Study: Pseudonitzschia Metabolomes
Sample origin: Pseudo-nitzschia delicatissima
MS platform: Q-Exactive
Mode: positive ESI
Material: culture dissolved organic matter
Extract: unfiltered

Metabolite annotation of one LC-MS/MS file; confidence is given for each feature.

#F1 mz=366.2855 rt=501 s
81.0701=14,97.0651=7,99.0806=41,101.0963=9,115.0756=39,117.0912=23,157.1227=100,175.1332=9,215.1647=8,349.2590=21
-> C18H40NO6+; most likely C18H36O6 as [M+NH4]+. No structure assigned. Confidence 0.96.
Assigned peaks: m/z 349.2590 C18H37O6+ (loss of NH3); m/z 175.1332 C9H19O3+; m/z 157.1227 C9H17O2+; m/z 117.0912 C6H13O2+; m/z 115.0756 C6H11O2+; m/z 101.0963 C6H13O+; m/z 99.0806 C6H11O+; m/z 97.0651 C6H9O+; m/z 81.0701 C6H9+
Ranked candidates for C18H36O6 [M+NH4]+: 17% C=CCOCC(C)OCC(C)OCC(C)OCC(C)OCC(C)O; 11% CC1COC(C)COC(C)COC(C)COC(C)COC(C)CO1; 7% 1,5,9,13,17,21-hexaoxacyclotetracosane, C1COCCCOCCCOCCCOCCCOCCCOC1; 4% C=CCOC(C)COC(C)COC(C)COC(C)COC(C)CO; 61% none of these

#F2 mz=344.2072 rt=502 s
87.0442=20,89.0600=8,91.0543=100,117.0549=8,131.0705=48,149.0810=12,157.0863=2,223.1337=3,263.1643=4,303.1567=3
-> Composition C17H30NO6+; not identified further. Likely class: Benzene and substituted derivatives. Confidence 1.00.
Assigned peaks: m/z 149.0810 C6H13O4+; m/z 131.0705 C6H11O3+; m/z 117.0549 C5H9O3+; m/z 91.0543 C7H7+; m/z 89.0600 C4H9O2+; m/z 87.0442 C4H7O2+

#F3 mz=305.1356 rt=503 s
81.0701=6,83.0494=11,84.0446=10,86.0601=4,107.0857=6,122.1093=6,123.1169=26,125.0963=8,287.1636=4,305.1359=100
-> Composition C15H22NaO5+; not identified further. Another ion of the same compound would help confirm this. Confidence 0.92.
Assigned peaks: m/z 305.1359 C15H22NaO5+ (precursor); m/z 125.0963 C8H13O+; m/z 123.1169 C9H15+; m/z 107.0857 C8H11+; m/z 83.0494 C5H7O+; m/z 81.0701 C6H9+

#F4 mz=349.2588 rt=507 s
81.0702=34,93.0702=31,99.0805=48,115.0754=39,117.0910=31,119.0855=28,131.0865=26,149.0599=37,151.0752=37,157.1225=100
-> Composition C18H37O6+; not identified further. Another ion of the same compound would help confirm this. Confidence 0.96.
Assigned peaks: m/z 157.1225 C9H17O2+; m/z 151.0752 C9H11O2+; m/z 149.0599 C9H9O2+; m/z 131.0865 C10H11+; m/z 119.0855 C9H11+; m/z 117.0910 C6H13O2+; m/z 115.0754 C6H11O2+; m/z 99.0805 C6H11O+; m/z 93.0702 C7H9+; m/z 81.0702 C6H9+

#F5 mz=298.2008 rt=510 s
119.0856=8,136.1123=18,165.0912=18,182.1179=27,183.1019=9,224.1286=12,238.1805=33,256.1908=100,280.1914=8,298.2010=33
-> Ion formula probably C16H28NO4+. Confidence 0.81.
Assigned peaks: m/z 298.2010 C16H28NO4+ (precursor); m/z 280.1914 C16H26NO3+ (loss of H2O); m/z 256.1908 C14H26NO3+ (loss of C2H2O); m/z 238.1805 C14H24NO2+ (loss of C2H4O2); m/z 224.1286 C12H18NO3+ (loss of C4H10O); m/z 183.1019 C10H15O3+; m/z 182.1179 C10H16NO2+; m/z 165.0912 C10H13O2+; m/z 136.1123 C9H14N+; m/z 119.0856 C9H11+
